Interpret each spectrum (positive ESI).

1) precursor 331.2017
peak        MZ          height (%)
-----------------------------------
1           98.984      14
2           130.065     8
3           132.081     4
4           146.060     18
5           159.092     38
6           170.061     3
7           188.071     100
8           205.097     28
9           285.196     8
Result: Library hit: Trp-C8:0; C19H26N2O3; [M+H]+; CCCCCCCC(=O)NC(Cc1c[nH]c2ccccc12)C(=O)O. Retention time: 4.6 min.
Fragment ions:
- m/z 285.196 C18H25N2O+ (loss of CH2O2)
- m/z 205.097 C11H13N2O2+ (*NC(Cc1c[nH]c2ccccc12)C(=O)O)
- m/z 188.071 C11H10NO2+ (*C(Cc1c[nH]c2ccccc12)C(=O)O)
- m/z 170.061 C11H8NO+
- m/z 159.092 C10H11N2+ tryptophan immonium
- m/z 146.060 C9H8NO+
- m/z 132.081 C9H10N+ (*Cc1c[nH]c2ccccc12)
- m/z 130.065 C9H8N+ indolylmethyl (quinolinium)

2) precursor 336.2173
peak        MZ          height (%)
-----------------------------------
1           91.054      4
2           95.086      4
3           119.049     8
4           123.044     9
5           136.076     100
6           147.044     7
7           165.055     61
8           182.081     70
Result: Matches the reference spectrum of C10:0 N-Acyl Tyrosine. Formula C19H29NO4, ion [M+H]+, structure c1(O)ccc(CC(NC(=O)CCCCCCCCC)C(=O)O)cc1. Class: Organic acids and derivatives / Carboxylic acids and derivatives. Retention time: 4.6 min.
Fragment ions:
- m/z 182.081 C9H12NO3+ (*NC(Cc1ccc(O)cc1)C(=O)O)
- m/z 165.055 C9H9O3+ (*C(Cc1ccc(O)cc1)C(=O)O)
- m/z 147.044 C9H7O2+
- m/z 136.076 C8H10NO+ tyrosine immonium
- m/z 123.044 C7H7O2+
- m/z 119.049 C8H7O+
- m/z 95.086 C7H11+
- m/z 91.054 C7H7+ benzyl/tropylium

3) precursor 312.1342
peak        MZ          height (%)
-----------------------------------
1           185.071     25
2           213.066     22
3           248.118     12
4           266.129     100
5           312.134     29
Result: C17H18N3O3+; most likely C17H17N3O3 as [M+H]+. No structure assigned. Retention time: 4.6 min.
Fragment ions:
- m/z 312.134 C17H18N3O3+ (precursor)
- m/z 266.129 C16H16N3O+ (loss of CH2O2)
- m/z 248.118 C16H14N3+ (loss of CH2O2 + H2O)
- m/z 213.066 C12H9N2O2+ (loss of C5H9NO)
- m/z 185.071 C11H9N2O+
Ranked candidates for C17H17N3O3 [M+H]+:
- CC(C)C(NC(=O)c1cc2c(cn1)[nH]c1ccccc12)C(=O)O: 31%
- CC(C)C(NC(=O)c1nccc2c1[nH]c1ccccc12)C(=O)O (in silico): 9%
- something else: 60%

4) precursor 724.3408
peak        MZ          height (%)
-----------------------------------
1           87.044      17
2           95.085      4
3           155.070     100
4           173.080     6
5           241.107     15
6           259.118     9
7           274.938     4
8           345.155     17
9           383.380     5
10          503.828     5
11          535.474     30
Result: C32H54NO17+; most likely C32H50O17 as [M+NH4]+. No structure assigned. Class: Carboxylic acids and derivatives. Retention time: 4.7 min.
Fragment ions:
- m/z 345.155 C16H25O8+
- m/z 259.118 C12H19O6+
- m/z 241.107 C12H17O5+
- m/z 173.080 C8H13O4+
- m/z 155.070 C8H11O3+
- m/z 95.085 C7H11+
- m/z 87.044 C4H7O2+
Ranked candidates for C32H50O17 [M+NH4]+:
- CC(O)CC(=O)OC(C)CC(=O)OC(C)CC(=O)OC(C)CC(=O)OC(C)CC(=O)OC(C)CC(=O)OC(C)CC(=O)OC(C)CC(=O)O (in silico): 24%
- something else: 76%

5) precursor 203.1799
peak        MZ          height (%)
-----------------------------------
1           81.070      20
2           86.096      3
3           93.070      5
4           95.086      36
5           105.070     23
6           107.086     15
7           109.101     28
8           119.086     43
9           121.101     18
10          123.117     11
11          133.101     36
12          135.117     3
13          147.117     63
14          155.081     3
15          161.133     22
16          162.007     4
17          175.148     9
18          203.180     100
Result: Composition C15H23+; not identified further. Retention time: 4.7 min.
Fragment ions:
- m/z 203.180 C15H23+ (precursor)
- m/z 175.148 C13H19+ (loss of C2H4)
- m/z 161.133 C12H17+ (loss of C3H6)
- m/z 147.117 C11H15+ (loss of C4H8)
- m/z 135.117 C10H15+ (loss of C5H8)
- m/z 133.101 C10H13+ (loss of C5H10)
- m/z 123.117 C9H15+ (loss of C6H8)
- m/z 121.101 C9H13+ (loss of C6H10)
- m/z 119.086 C9H11+ (loss of C6H12)
- m/z 109.101 C8H13+ (loss of C7H10)
- m/z 107.086 C8H11+ (loss of C7H12)
- m/z 105.070 C8H9+ (loss of C7H14)
- m/z 95.086 C7H11+
- m/z 93.070 C7H9+
- m/z 81.070 C6H9+

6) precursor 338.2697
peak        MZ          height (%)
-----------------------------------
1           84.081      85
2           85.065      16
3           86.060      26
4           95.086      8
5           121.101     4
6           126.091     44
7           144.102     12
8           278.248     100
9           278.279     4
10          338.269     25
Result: Composition C20H36NO3+; not identified further. Retention time: 4.7 min.
Fragment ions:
- m/z 338.269 C20H36NO3+ (precursor)
- m/z 278.248 C18H32NO+ (loss of C2H4O2)
- m/z 144.102 C7H14NO2+
- m/z 126.091 C7H12NO+
- m/z 121.101 C9H13+
- m/z 95.086 C7H11+
- m/z 86.060 C4H8NO+
- m/z 85.065 C5H9O+
- m/z 84.081 C5H10N+

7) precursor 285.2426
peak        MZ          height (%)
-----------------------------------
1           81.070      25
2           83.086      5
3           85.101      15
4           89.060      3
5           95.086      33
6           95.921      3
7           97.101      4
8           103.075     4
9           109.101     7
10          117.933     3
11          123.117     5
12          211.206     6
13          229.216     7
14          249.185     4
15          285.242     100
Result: Composition C17H33O3+; not identified further. Retention time: 4.7 min.
Fragment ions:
- m/z 285.242 C17H33O3+ (precursor)
- m/z 229.216 C14H29O2+ (loss of C3H4O)
- m/z 211.206 C14H27O+ (loss of C3H6O2)
- m/z 123.117 C9H15+
- m/z 109.101 C8H13+
- m/z 103.075 C5H11O2+
- m/z 97.101 C7H13+
- m/z 95.086 C7H11+
- m/z 85.101 C6H13+
- m/z 83.086 C6H11+
- m/z 81.070 C6H9+

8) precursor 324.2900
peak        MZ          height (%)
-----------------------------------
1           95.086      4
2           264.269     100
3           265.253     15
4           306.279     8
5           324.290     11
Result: Composition C20H38NO2+; not identified further. Retention time: 4.7 min.
Fragment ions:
- m/z 324.290 C20H38NO2+ (precursor)
- m/z 306.279 C20H36NO+ (loss of H2O)
- m/z 265.253 C18H33O+ (loss of C2H5NO)
- m/z 264.269 C18H34N+ (loss of C2H4O2)

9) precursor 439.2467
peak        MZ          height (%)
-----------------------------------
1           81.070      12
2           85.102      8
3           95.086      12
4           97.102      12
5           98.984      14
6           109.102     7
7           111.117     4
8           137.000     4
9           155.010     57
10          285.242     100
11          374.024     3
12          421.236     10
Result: Composition C20H40O8P+; not identified further. Class: Glycerophospholipids. Retention time: 4.7 min.
Fragment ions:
- m/z 421.236 C20H38O7P+ (loss of H2O)
- m/z 285.242 C17H33O3+
- m/z 155.010 C3H8O5P+
- m/z 109.102 C8H13+
- m/z 98.984 H4O4P+
- m/z 97.102 C7H13+
- m/z 95.086 C7H11+
- m/z 85.102 C6H13+
- m/z 81.070 C6H9+

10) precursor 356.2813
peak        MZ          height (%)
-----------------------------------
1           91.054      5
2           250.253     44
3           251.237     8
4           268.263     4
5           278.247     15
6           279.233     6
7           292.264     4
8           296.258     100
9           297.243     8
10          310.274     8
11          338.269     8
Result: Ion formula probably C20H38NO4+. Retention time: 4.8 min.
Fragment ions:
- m/z 338.269 C20H36NO3+ (loss of H2O)
- m/z 310.274 C19H36NO2+ (loss of CH2O2)
- m/z 297.243 C18H33O3+ (loss of C2H5NO)
- m/z 296.258 C18H34NO2+ (loss of C2H4O2)
- m/z 292.264 C19H34NO+ (loss of CH2O2 + H2O)
- m/z 279.233 C18H31O2+ (loss of C2H7NO2)
- m/z 278.247 C18H32NO+ (loss of C2H6O3)
- m/z 251.237 C17H31O+
- m/z 250.253 C17H32N+
- m/z 91.054 C7H7+

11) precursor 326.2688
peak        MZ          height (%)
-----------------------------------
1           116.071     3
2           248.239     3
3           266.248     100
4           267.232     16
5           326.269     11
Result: Composition C19H36NO3+; not identified further. Retention time: 4.8 min.
Fragment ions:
- m/z 326.269 C19H36NO3+ (precursor)
- m/z 267.232 C17H31O2+ (loss of C2H5NO)
- m/z 266.248 C17H32NO+ (loss of C2H4O2)

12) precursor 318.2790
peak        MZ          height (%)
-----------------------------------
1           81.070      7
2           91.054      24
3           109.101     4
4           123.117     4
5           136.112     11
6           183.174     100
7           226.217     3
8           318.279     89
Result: Composition C21H36NO+; not identified further. Class: Benzene and substituted derivatives. Retention time: 4.8 min.
Fragment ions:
- m/z 318.279 C21H36NO+ (precursor)
- m/z 183.174 C12H23O+
- m/z 136.112 C9H14N+
- m/z 91.054 C7H7+
- m/z 81.070 C6H9+

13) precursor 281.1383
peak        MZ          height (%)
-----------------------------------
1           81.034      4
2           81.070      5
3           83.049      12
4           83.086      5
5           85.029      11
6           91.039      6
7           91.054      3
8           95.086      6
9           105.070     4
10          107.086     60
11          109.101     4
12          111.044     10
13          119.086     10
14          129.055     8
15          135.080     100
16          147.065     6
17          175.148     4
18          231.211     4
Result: Composition C15H21O5+; not identified further. Retention time: 4.8 min.
Fragment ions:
- m/z 147.065 C6H11O4+
- m/z 135.080 C9H11O+
- m/z 129.055 C6H9O3+
- m/z 119.086 C9H11+
- m/z 111.044 C6H7O2+
- m/z 109.101 C8H13+
- m/z 107.086 C8H11+
- m/z 105.070 C8H9+
- m/z 95.086 C7H11+
- m/z 91.039 C3H7O3+
- m/z 85.029 C4H5O2+
- m/z 83.086 C6H11+
- m/z 83.049 C5H7O+
- m/z 81.070 C6H9+
Ranked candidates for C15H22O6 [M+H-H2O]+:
- Cc1ccc(C2OC(CO)C(O)C(C(O)CO)O2)cc1C: 9%
- Cc1ccc(C2OCC(O)C(C(O)C(O)CO)O2)c(C)c1: 5%
- something else: 86%

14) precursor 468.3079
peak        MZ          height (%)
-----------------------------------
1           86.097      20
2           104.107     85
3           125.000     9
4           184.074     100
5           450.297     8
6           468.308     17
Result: Fragments are those of a lysophosphatidylcholine. Mass fits LPC 14:0, C22H46NO7P, as [M+H]+. Retention time: 4.8 min.
Fragment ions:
- m/z 468.308 C22H47NO7P+ (precursor)
- m/z 450.297 C22H45NO6P+ (loss of H2O)
- m/z 184.074 C5H15NO4P+
- m/z 125.000 C2H6O4P+
- m/z 104.107 C5H14NO+
- m/z 86.097 C5H12N+

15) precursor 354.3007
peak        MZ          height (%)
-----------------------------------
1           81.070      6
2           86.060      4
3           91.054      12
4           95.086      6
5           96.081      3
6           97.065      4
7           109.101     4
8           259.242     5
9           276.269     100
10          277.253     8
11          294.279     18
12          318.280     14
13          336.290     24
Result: [M+H]+ of Cer 21:2;O2, C21H39NO3. Retention time: 4.9 min.
Fragment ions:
- m/z 336.290 C21H38NO2+ (loss of H2O)
- m/z 318.280 C21H36NO+ (loss of 2 H2O)
- m/z 294.279 C19H36NO+ (loss of C2H4O2)
- m/z 277.253 C19H33O+ (loss of C2H7NO2)
- m/z 276.269 C19H34N+ (loss of C2H6O3)
- m/z 259.242 C19H31+ (loss of C2H9NO3)
- m/z 95.086 C7H11+
- m/z 91.054 C7H7+
- m/z 86.060 C4H8NO+
- m/z 81.070 C6H9+

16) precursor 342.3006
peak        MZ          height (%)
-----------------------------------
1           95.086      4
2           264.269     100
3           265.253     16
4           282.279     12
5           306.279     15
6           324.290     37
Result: Level 3: C20H39NO3 | [M+H]+ | Cer 18:1;O2/2:0 or isomer. Compound class: ceramide. Retention time: 4.9 min.
Fragment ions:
- m/z 324.290 C20H38NO2+ (loss of H2O)
- m/z 306.279 C20H36NO+ (loss of 2 H2O)
- m/z 282.279 C18H36NO+ (loss of C2H4O2)
- m/z 265.253 C18H33O+ (loss of C2H7NO2)
- m/z 264.269 C18H34N+ (loss of C2H6O3)
- m/z 95.086 C7H11+

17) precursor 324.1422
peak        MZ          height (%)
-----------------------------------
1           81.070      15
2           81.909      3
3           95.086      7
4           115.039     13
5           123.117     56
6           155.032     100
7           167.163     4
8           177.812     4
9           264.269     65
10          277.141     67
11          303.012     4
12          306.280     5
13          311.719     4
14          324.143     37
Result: C14H23NNaO6+; most likely C14H23NO6 as [M+Na]+. No structure assigned. Class: Fatty Acyls. Retention time: 4.9 min.
Fragment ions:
- m/z 324.143 C14H23NNaO6+ (precursor)
- m/z 155.032 C5H8NaO4+
- m/z 123.117 C9H15+
- m/z 115.039 C5H7O3+
- m/z 95.086 C7H11+
- m/z 81.070 C6H9+

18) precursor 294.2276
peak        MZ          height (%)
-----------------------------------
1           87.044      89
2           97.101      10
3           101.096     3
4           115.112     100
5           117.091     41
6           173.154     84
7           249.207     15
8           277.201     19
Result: C14H32NO5+; most likely C14H28O5 as [M+NH4]+. No structure assigned. Retention time: 4.9 min.
Fragment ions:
- m/z 277.201 C14H29O5+ (loss of NH3)
- m/z 249.207 C13H29O4+ (loss of CH3NO)
- m/z 173.154 C10H21O2+
- m/z 117.091 C6H13O2+
- m/z 115.112 C7H15O+
- m/z 97.101 C7H13+
- m/z 87.044 C4H7O2+
Ranked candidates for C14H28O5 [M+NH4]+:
- 2-[2-(2-butoxypropoxy)propoxy]propyl formate, CCCCOC(C)COC(C)COC(C)COC=O: 9%
- CCCCOCC(C)OCC(C)OCC(C)OC=O (in silico): 7%
- CCCCOCCCOCCCOCCCOC=O (in silico): 3%
- 2-[2-(2-butan-2-yloxypropoxy)propoxy]propyl formate, CCC(C)OC(C)COC(C)COC(C)COC=O: 3%
- something else: 78%

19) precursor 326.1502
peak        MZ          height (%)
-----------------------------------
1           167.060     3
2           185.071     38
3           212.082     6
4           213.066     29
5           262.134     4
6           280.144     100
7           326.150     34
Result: C18H20N3O3+; most likely C18H19N3O3 as [M+H]+. No structure assigned. Retention time: 4.9 min.
Fragment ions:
- m/z 326.150 C18H20N3O3+ (precursor)
- m/z 280.144 C17H18N3O+ (loss of CH2O2)
- m/z 262.134 C17H16N3+ (loss of CH2O2 + H2O)
- m/z 213.066 C12H9N2O2+
- m/z 212.082 C12H10N3O+
- m/z 185.071 C11H9N2O+
Ranked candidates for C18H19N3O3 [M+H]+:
- CCC(C)C(NC(=O)c1cc2c(cn1)[nH]c1ccccc12)C(=O)O: 5%
- CC(C)CC(NC(=O)c1nccc2c1[nH]c1ccccc12)C(=O)O (in silico): 4%
- CC(C)CC(NC(=O)c1cc2c(cn1)[nH]c1ccccc12)C(=O)O: 3%
- something else: 88%

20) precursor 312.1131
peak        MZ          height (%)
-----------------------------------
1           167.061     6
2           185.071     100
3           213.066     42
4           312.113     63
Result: C20H14N3O+; most likely C20H13N3O as [M+H]+. No structure assigned. Retention time: 4.9 min.
Fragment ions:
- m/z 312.113 C20H14N3O+ (precursor)
- m/z 185.071 C11H9N2O+
- m/z 167.061 C11H7N2+
Ranked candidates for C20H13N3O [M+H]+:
- (1H-Indol-3-yl)(9H-pyrido[3,4-b]indol-1-yl)methanone, O=C(c1c[nH]c2ccccc12)c1nccc2c1[nH]c1ccccc12: 16%
- Marinoquinoline F, O=C(c1c[nH]c2ccccc12)c1nc2ccccc2c2cc[nH]c12: 10%
- something else: 74%

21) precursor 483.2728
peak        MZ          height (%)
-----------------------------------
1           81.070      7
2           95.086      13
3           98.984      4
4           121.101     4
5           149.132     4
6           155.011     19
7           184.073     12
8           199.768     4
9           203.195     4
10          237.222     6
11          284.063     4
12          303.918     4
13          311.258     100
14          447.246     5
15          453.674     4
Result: C22H44O9P+; most likely C22H43O9P as [M+H]+. No structure assigned. Class: Glycerophospholipids. Retention time: 4.9 min.
Fragment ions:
- m/z 311.258 C19H35O3+
- m/z 237.222 C16H29O+
- m/z 184.073 C9H12O4+•
- m/z 155.011 C3H8O5P+
- m/z 149.132 C11H17+
- m/z 95.086 C7H11+
- m/z 81.070 C6H9+

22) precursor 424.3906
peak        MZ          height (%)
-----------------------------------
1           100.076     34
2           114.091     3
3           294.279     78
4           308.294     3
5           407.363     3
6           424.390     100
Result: C25H50N3O2+; most likely C25H49N3O2 as [M+H]+. No structure assigned. Retention time: 4.9 min.
Fragment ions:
- m/z 424.390 C25H50N3O2+ (precursor)
- m/z 294.279 C19H36NO+
- m/z 114.091 C6H12NO+
- m/z 100.076 C5H10NO+
Ranked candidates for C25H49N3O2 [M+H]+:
- CCCCCCC=CCCCCCCCC(=O)NCCCCNCCCNC(C)=O (in silico): 15%
- something else: 85%

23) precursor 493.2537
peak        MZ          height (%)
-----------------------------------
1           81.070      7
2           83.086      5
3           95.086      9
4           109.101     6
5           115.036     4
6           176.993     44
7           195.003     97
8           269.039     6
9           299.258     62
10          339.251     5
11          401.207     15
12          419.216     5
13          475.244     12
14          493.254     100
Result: [M+Na]+ of LPG 15:0, C21H43O9P. Retention time: 4.9 min.
Fragment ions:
- m/z 493.254 C21H43NaO9P+ (precursor)
- m/z 475.244 C21H41NaO8P+ (loss of H2O)
- m/z 419.216 C18H37NaO7P+ (loss of C3H6O2)
- m/z 401.207 C18H35NaO6P+ (loss of C3H8O3)
- m/z 339.251 C18H36NaO4+
- m/z 299.258 C18H35O3+
- m/z 269.039 C6H15NaO8P+
- m/z 195.003 C3H9NaO6P+
- m/z 176.993 C3H7NaO5P+
- m/z 115.036 C3H8NaO3+
- m/z 109.101 C8H13+
- m/z 95.086 C7H11+
- m/z 83.086 C6H11+
- m/z 81.070 C6H9+

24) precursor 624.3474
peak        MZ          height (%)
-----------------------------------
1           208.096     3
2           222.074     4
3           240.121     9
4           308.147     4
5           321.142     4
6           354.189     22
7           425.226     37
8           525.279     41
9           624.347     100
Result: C29H51N3NaO10+; most likely C29H51N3O10 as [M+Na]+. No structure assigned. Class: Peptidomimetics. Retention time: 5.0 min.
Fragment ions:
- m/z 624.347 C29H51N3NaO10+ (precursor)
- m/z 425.226 C19H34N2NaO7+
- m/z 321.142 C14H22N2NaO5+
- m/z 240.121 C10H19NNaO4+
- m/z 222.074 C9H13NNaO4+
- m/z 208.096 C9H15NNaO3+

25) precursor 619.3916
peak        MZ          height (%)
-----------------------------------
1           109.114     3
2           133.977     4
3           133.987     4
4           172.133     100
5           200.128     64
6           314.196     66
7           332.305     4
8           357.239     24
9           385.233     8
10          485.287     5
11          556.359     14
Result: C29H55N4O10+; most likely C29H51N3O10 as [M+NH4]+. No structure assigned. Class: Peptidomimetics. Retention time: 5.0 min.
Fragment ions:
- m/z 556.359 C28H50N3O8+ (loss of CH5NO2)
- m/z 485.287 C24H41N2O8+
- m/z 385.233 C19H33N2O6+
- m/z 357.239 C18H33N2O5+
- m/z 314.196 C16H28NO5+
- m/z 200.128 C10H18NO3+
- m/z 172.133 C9H18NO2+

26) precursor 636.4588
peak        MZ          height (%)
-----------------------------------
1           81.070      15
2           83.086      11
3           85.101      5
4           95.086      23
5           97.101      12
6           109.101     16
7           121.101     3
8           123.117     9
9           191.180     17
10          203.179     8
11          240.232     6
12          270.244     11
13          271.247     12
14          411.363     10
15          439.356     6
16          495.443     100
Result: phosphatidylethanolamine; PE 28:0; C33H66NO8P; [M+H]+. Sum composition; the individual chains are not resolved. Retention time: 5.0 min.
Fragment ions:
- m/z 495.443 C31H59O4+
- m/z 270.244 C16H32NO2+
- m/z 240.232 C15H30NO+
- m/z 203.179 C15H23+
- m/z 191.180 C14H23+
- m/z 123.117 C9H15+
- m/z 109.101 C8H13+
- m/z 97.101 C7H13+
- m/z 95.086 C7H11+
- m/z 85.101 C6H13+
- m/z 83.086 C6H11+
- m/z 81.070 C6H9+

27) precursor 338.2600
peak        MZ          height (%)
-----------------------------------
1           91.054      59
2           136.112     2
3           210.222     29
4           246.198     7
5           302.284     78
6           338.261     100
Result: Composition C21H37ClN+; not identified further. Class: Benzene and substituted derivatives. Retention time: 5.1 min.
Fragment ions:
- m/z 338.261 C21H37ClN+ (precursor)
- m/z 302.284 C21H36N+ (loss of HCl)
- m/z 246.198 C14H29ClN+ (loss of C7H8)
- m/z 210.222 C14H28N+
- m/z 91.054 C7H7+

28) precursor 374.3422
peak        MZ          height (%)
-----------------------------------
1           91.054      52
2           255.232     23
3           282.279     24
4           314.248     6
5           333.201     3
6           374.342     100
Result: Composition C25H44NO+; not identified further. Retention time: 5.1 min.
Fragment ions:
- m/z 374.342 C25H44NO+ (precursor)
- m/z 282.279 C18H36NO+ (loss of C7H8)
- m/z 91.054 C7H7+
Ranked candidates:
- benzyl-hexadecanoyl-dimethylazanium, CCCCCCCCCCCCCCCC(=O)[N+](C)(C)Cc1ccccc1 as [M]+: 17%
- n-benzyloctadecanamide, CCCCCCCCCCCCCCCCCC(=O)NCc1ccccc1 as [M+H]+: 5%
- CC(=O)CCCCCCCCCCCCCC[N+](C)(C)Cc1ccccc1 as [M]+ (in silico): 3%
- something else: 75%

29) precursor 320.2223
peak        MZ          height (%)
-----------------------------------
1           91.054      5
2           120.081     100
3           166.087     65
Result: Level 2: Phe-C10:0 | C19H29NO3 | [M+H]+ | CCCCCCCCCC(=O)NC(Cc1ccccc1)C(=O)O. Retention time: 5.1 min.
Fragment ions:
- m/z 166.087 C9H12NO2+ (*NC(Cc1ccccc1)C(=O)O)
- m/z 120.081 C8H10N+ phenylalanine immonium

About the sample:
Sample origin: Bacillus cereus
Mass spectrometer: Q Exactive
Preparation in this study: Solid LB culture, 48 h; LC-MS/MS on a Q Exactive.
Time: 48 h
Medium: LB agar
Strain: AH187
Genotype: eps mutant
Title: Baccereus
MassIVE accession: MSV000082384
